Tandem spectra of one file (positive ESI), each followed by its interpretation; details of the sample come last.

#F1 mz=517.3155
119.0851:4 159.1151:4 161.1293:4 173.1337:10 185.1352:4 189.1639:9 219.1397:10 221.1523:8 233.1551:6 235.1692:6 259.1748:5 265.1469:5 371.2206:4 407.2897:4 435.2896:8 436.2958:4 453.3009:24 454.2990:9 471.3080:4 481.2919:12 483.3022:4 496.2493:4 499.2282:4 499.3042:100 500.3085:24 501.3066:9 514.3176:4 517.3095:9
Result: Ion C30H45O7+, likely [M+H]+ of C30H44O7; structure open. Estimated probability 0.95. Observed at 5.3 min.
Assigned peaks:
  m/z 517.3095 precursor
  m/z 499.3042 C30H43O6+
  m/z 481.2919 C30H41O5+
  m/z 471.3080 C29H43O5+
  m/z 453.3009 C29H41O4+
  m/z 435.2896 C29H39O3+
  m/z 371.2206 C23H31O4+
  m/z 235.1692 C15H23O2+
  m/z 221.1523 C14H21O2+
  m/z 189.1639 C14H21+
  m/z 119.0851 C9H11+

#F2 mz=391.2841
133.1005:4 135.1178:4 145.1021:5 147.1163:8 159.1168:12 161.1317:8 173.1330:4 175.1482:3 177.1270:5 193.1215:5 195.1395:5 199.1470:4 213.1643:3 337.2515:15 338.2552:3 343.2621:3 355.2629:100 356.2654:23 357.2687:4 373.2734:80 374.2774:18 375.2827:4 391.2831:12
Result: Ion formula C24H39O4+; adduct and structure open. Likely class: Steroids and steroid derivatives. Estimated probability 1.00. Observed at 5.0 min.
Assigned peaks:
  m/z 391.2831 precursor
  m/z 373.2734 C24H37O3+
  m/z 355.2629 C24H35O2+
  m/z 337.2515 C24H33O+
  m/z 199.1470 C15H19+
  m/z 193.1215 C12H17O2+
  m/z 177.1270 C12H17O+
  m/z 161.1317 C12H17+
  m/z 159.1168 C12H15+
  m/z 147.1163 C11H15+
  m/z 133.1005 C10H13+

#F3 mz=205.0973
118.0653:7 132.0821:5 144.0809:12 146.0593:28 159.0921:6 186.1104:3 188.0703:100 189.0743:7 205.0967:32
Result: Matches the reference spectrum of Tryptophan. Formula C11H12N2O2, ion [M+H]+, structure NC(Cc1c[nH]c2ccccc12)C(=O)O. Could also be O=C(O)CNCc1c[nH]c2ccccc12. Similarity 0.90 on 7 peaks. Observed at 1.7 min.
Assigned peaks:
  m/z 205.0967 precursor
  m/z 188.0703 C11H10NO2+
  m/z 159.0921 C10H11N2+
  m/z 146.0593 C9H8NO+
  m/z 144.0809 C10H10N+
  m/z 118.0653 C8H8N+

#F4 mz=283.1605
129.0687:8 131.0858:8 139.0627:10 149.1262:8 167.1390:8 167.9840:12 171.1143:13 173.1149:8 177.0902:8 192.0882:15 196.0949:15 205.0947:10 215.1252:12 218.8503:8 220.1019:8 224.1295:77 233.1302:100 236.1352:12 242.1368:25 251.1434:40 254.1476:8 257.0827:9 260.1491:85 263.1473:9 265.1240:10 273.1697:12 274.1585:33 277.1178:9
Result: Unassigned. Observed at 5.1 min.

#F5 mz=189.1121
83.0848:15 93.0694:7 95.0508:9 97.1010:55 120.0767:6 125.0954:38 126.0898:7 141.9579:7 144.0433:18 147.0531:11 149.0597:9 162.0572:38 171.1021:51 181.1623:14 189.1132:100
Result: Ion C9H17O4+, likely [M+H]+ of C9H16O4; structure open. Estimated probability 0.90. Observed at 3.2 min.
Assigned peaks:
  m/z 189.1132 precursor
  m/z 171.1021 C9H15O3+
  m/z 125.0954 C8H13O+
  m/z 97.1010 C7H13+
  m/z 93.0694 C7H9+
  m/z 83.0848 C6H11+
Chance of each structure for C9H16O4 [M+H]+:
  15% Azelaic acid, O=C(O)CCCCCCCC(=O)O
  85% none of these

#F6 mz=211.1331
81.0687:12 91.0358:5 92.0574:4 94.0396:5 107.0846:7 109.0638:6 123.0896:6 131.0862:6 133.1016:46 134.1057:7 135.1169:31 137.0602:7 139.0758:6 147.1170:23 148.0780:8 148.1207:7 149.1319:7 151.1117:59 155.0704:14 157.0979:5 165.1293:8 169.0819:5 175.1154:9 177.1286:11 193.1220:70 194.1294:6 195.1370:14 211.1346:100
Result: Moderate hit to Jasmonic acid, CCC=CCC1C(=O)CCC1CC(=O)O; C12H18O3 as [M+H]+. The formula is firmer than the structure. Belongs to Fatty Acyls. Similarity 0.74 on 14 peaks. Observed at 2.6 min.
Assigned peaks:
  m/z 211.1346 precursor
  m/z 193.1220 C12H17O2+
  m/z 155.0704 C8H11O3+
  m/z 151.1117 C10H15O+
  m/z 147.1170 C11H15+
  m/z 137.0602 C8H9O2+
  m/z 133.1016 C10H13+
  m/z 131.0862 C10H11+
  m/z 109.0638 C7H9O+
  m/z 107.0846 C8H11+

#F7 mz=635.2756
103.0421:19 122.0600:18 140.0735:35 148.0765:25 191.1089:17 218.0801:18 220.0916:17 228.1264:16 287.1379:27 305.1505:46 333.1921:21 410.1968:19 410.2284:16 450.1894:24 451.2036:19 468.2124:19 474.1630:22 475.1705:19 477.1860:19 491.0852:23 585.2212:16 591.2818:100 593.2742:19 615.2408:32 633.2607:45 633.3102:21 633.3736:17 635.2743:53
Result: Unknown. Observed at 3.4 min.

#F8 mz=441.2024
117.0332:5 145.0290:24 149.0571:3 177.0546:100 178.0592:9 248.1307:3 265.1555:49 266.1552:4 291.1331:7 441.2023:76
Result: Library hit: Diferuloyl putrescine; C24H28N2O6; [M+H]+; COc1cc(C=CC(=O)NCCCCNC(=O)C=Cc2ccc(O)c(OC)c2)ccc1O. No standard was run, so an isomer is possible. (Benzenoids > Phenols). Observed at 3.9 min.
Assigned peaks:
  m/z 441.2023 precursor
  m/z 265.1555 C14H21N2O3+ from *NCCCCNC(=O)C=Cc1ccc(O)c(OC)c1
  m/z 177.0546 C10H9O3+ feruloyl acylium
  m/z 145.0290 C9H5O2+
  m/z 117.0332 C8H5O+

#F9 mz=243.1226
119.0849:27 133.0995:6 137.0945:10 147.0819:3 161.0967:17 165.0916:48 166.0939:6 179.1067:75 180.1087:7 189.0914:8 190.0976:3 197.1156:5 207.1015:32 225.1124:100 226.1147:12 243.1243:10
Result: Ion C12H19O5+, likely [M+H]+ of C12H18O5; structure open. Estimated probability 0.99. Observed at 2.6 min.
Assigned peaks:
  m/z 243.1243 precursor
  m/z 225.1124 C12H17O4+
  m/z 207.1015 C12H15O3+
  m/z 189.0914 C12H13O2+
  m/z 179.1067 C11H15O2+
  m/z 165.0916 C10H13O2+
  m/z 161.0967 C11H13O+
  m/z 119.0849 C9H11+
Chance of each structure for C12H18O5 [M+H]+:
  10% O=C(O)CCC12CCCCC1(O)OC(=O)CC2
  9% O=C(O)CCC1(CCC(=O)O)CCCCC1=O
  7% O=C(O)CCCCC1C(=O)CCC1CC(=O)O (in silico)
  5% CC1CCC(CC(=O)O)C(CCC(=O)O)C1=O
  4% 3-[3-(2-carboxyethyl)-2-oxocyclohexyl]propanoic acid, O=C(O)CCC1CCCC(CCC(=O)O)C1=O
  65% none of these

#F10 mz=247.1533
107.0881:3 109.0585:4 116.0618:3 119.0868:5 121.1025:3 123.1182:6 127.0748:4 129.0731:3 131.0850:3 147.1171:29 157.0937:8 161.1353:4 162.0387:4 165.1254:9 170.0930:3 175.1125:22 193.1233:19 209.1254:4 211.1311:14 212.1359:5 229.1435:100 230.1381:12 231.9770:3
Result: Ion formula C12H23O5+; adduct and structure open. Another ion of the same compound would help confirm this. Estimated probability 0.94. Observed at 3.3 min.
Assigned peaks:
  m/z 229.1435 C12H21O4+
  m/z 147.1171 C11H15+

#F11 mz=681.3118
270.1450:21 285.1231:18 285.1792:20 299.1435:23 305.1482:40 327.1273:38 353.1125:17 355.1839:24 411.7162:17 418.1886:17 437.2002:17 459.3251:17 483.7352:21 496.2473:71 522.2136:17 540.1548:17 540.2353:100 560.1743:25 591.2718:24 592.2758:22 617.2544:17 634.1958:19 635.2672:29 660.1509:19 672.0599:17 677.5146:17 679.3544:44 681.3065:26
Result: Unknown. Observed at 3.2 min.

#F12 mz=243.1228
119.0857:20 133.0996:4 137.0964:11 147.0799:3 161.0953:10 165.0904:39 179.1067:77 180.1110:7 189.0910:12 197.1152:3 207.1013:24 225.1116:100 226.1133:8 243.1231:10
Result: Ion C12H19O5+, likely [M+H]+ of C12H18O5; structure open. Estimated probability 0.99. Observed at 2.6 min.
Assigned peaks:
  m/z 243.1231 precursor
  m/z 225.1116 C12H17O4+
  m/z 207.1013 C12H15O3+
  m/z 189.0910 C12H13O2+
  m/z 179.1067 C11H15O2+
  m/z 165.0904 C10H13O2+
  m/z 161.0953 C11H13O+
  m/z 137.0964 C9H13O+
  m/z 119.0857 C9H11+
Chance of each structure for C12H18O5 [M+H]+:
  10% O=C(O)CCC12CCCCC1(O)OC(=O)CC2
  9% O=C(O)CCC1(CCC(=O)O)CCCCC1=O
  7% O=C(O)CCCCC1C(=O)CCC1CC(=O)O (in silico)
  5% CC1CCC(CC(=O)O)C(CCC(=O)O)C1=O
  4% 3-[3-(2-carboxyethyl)-2-oxocyclohexyl]propanoic acid, O=C(O)CCC1CCCC(CCC(=O)O)C1=O
  65% none of these

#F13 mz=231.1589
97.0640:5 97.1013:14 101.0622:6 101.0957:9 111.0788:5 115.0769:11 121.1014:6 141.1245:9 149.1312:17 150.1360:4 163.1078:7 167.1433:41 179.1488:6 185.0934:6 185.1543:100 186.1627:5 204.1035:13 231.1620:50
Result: Ion C12H23O4+, likely [M+H]+ of C12H22O4; structure open. Likely class: Fatty Acyls. Estimated probability 0.91. Observed at 4.8 min.
Assigned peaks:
  m/z 185.1543 C11H21O2+
  m/z 167.1433 C11H19O+
  m/z 149.1312 C11H17+
  m/z 121.1014 C9H13+
  m/z 101.0957 C6H13O+
  m/z 97.1013 C7H13+
  m/z 97.0640 C6H9O+

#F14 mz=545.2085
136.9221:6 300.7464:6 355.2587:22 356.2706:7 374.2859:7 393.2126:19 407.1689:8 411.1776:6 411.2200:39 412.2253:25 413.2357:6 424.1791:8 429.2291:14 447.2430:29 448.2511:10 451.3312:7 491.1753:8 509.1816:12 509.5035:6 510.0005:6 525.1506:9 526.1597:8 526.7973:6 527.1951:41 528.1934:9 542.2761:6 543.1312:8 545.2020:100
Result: Unknown. Observed at 4.7 min.

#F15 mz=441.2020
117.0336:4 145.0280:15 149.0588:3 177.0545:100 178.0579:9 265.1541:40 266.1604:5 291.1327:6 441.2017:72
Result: Diferuloyl putrescine, C24H28N2O6, [M+H]+, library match (level 2). SMILES COc1cc(C=CC(=O)NCCCCNC(=O)C=Cc2ccc(O)c(OC)c2)ccc1O Isomers are not excluded. Observed at 3.9 min.
Assigned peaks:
  m/z 441.2017 precursor
  m/z 265.1541 C14H21N2O3+ from *NCCCCNC(=O)C=Cc1ccc(O)c(OC)c1
  m/z 177.0545 C10H9O3+ feruloyl acylium
  m/z 149.0588 C9H9O2+ from *C=Cc1ccc(O)c(OC)c1
  m/z 145.0280 C9H5O2+
  m/z 117.0336 C8H5O+

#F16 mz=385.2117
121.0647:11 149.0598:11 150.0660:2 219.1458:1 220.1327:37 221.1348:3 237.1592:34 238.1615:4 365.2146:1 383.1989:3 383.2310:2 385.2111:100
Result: Ion formula C22H29N2O4+; adduct and structure open. Estimated probability 0.99. Observed at 3.5 min.
Assigned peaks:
  m/z 385.2111 precursor
  m/z 237.1592 C13H21N2O2+
  m/z 220.1327 C13H18NO2+
  m/z 149.0598 C9H9O2+
  m/z 121.0647 C8H9O+

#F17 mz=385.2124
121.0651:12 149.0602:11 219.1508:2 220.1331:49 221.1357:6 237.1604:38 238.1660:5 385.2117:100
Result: Ion formula C22H29N2O4+; adduct and structure open. Estimated probability 0.99. Observed at 3.5 min.
Assigned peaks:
  m/z 385.2117 precursor
  m/z 237.1604 C13H21N2O2+
  m/z 220.1331 C13H18NO2+
  m/z 149.0602 C9H9O2+
  m/z 121.0651 C8H9O+

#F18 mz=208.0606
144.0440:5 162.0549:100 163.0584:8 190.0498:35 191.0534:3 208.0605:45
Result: Ion formula C10H10NO4+; adduct and structure open. Estimated probability 1.00. Observed at 2.0 min.
Assigned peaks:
  m/z 208.0605 precursor
  m/z 190.0498 C10H8NO3+
  m/z 162.0549 C9H8NO2+
  m/z 144.0440 C9H6NO+

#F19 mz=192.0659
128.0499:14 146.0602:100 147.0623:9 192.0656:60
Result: Ion C10H10NO3+, likely [M+H]+ of C10H9NO3; structure open. Estimated probability 0.99. Observed at 2.3 min.
Assigned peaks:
  m/z 192.0656 precursor
  m/z 146.0602 C9H8NO+
  m/z 128.0499 C9H6N+
Chance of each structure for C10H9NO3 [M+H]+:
  22% (2-oxo-2,3-dihydro-1H-indol-3-yl)acetic acid, O=C(O)CC1C(O)=Nc2ccccc21
  6% 3-oxo-2,4-dihydro-1H-quinoline-2-carboxylic acid, O=C(O)C1Nc2ccccc2CC1=O
  3% 2-oxo-1,2,3,4-tetrahydroquinoline-4-carboxylic acid, O=C(O)C1CC(O)=Nc2ccccc21
  3% 5-hydroxyindole-3-acetic acid, O=C(O)Cc1c[nH]c2ccc(O)cc12
  66% none of these

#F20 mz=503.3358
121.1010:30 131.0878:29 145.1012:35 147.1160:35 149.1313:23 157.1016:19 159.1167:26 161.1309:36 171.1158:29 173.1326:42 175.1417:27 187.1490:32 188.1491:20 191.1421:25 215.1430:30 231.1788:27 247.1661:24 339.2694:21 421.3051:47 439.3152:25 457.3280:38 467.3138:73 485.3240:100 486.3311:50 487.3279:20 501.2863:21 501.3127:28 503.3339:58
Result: Ion formula C30H47O6+; adduct and structure open. Estimated probability 0.99. Observed at 5.1 min.
Assigned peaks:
  m/z 503.3339 precursor
  m/z 486.3311 C30H46O5+•
  m/z 485.3240 C30H45O5+
  m/z 467.3138 C30H43O4+
  m/z 215.1430 C15H19O+
  m/z 191.1421 C13H19O+
  m/z 173.1326 C13H17+
  m/z 171.1158 C13H15+
  m/z 159.1167 C12H15+
  m/z 157.1016 C12H13+
  m/z 149.1313 C11H17+
  m/z 147.1160 C11H15+
  m/z 145.1012 C11H13+
  m/z 121.1010 C9H13+

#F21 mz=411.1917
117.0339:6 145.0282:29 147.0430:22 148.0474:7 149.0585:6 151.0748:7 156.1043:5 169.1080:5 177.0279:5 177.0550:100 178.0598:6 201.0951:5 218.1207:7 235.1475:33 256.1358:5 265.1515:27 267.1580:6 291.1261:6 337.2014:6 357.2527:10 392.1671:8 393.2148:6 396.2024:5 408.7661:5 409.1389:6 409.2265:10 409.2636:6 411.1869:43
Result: Ion C23H27N2O5+, likely [M+H]+ of C23H26N2O5; structure open. Likely class: Cinnamic acids and derivatives. Estimated probability 0.94. Observed at 3.8 min.
Assigned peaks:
  m/z 411.1869 precursor
  m/z 235.1475 C18H19+
  m/z 177.0550 C10H9O3+
  m/z 151.0748 C9H11O2+
  m/z 149.0585 C9H9O2+
  m/z 147.0430 C9H7O2+
  m/z 145.0282 C9H5O2+
  m/z 117.0339 C8H5O+
Chance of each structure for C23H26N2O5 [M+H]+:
  38% COc1cc(C=CC(=O)NCCCCNC(=O)C=Cc2ccc(O)cc2)ccc1O
  5% Coumaroyl feruloylputrescine, COc1cc(C=CC(=O)N(CCCCN)C(=O)C=Cc2ccc(O)cc2)ccc1O
  57% none of these

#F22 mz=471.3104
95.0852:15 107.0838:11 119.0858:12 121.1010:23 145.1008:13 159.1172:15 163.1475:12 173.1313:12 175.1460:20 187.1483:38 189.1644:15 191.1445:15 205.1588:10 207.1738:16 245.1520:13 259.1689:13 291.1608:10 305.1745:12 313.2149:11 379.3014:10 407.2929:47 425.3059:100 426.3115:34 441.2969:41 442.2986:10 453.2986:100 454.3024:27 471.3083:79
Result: Ion formula C29H43O5+; adduct and structure open. Estimated probability 1.00. Observed at 5.1 min.
Assigned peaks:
  m/z 471.3083 precursor
  m/z 453.2986 C29H41O4+
  m/z 425.3059 C28H41O3+
  m/z 407.2929 C28H39O2+
  m/z 313.2149 C21H29O2+
  m/z 305.1745 C18H25O4+
  m/z 259.1689 C17H23O2+
  m/z 245.1520 C16H21O2+
  m/z 207.1738 C14H23O+
  m/z 205.1588 C14H21O+
  m/z 189.1644 C14H21+
  m/z 187.1483 C14H19+
  m/z 173.1313 C13H17+
  m/z 163.1475 C12H19+
  m/z 159.1172 C12H15+
  m/z 145.1008 C11H13+
  m/z 121.1010 C9H13+
  m/z 119.0858 C9H11+
  m/z 95.0852 C7H11+

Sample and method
Sample origin: Mus musculus
Instrument: maXis
Preparation in this study: Feces extracted with ethanol-water (9:1), sulfadimethoxine internal standard; reverse-phase C18 LC-MS, ESI positive, maXis Impact HD.
Antibiotics: none
Time: 2-3 months
Method: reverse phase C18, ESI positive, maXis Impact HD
Strain: FVB
Treatment: normal chow diet
Health: TGFbrko
Material: feces
Extract: ethanol-water (9:1)
Project: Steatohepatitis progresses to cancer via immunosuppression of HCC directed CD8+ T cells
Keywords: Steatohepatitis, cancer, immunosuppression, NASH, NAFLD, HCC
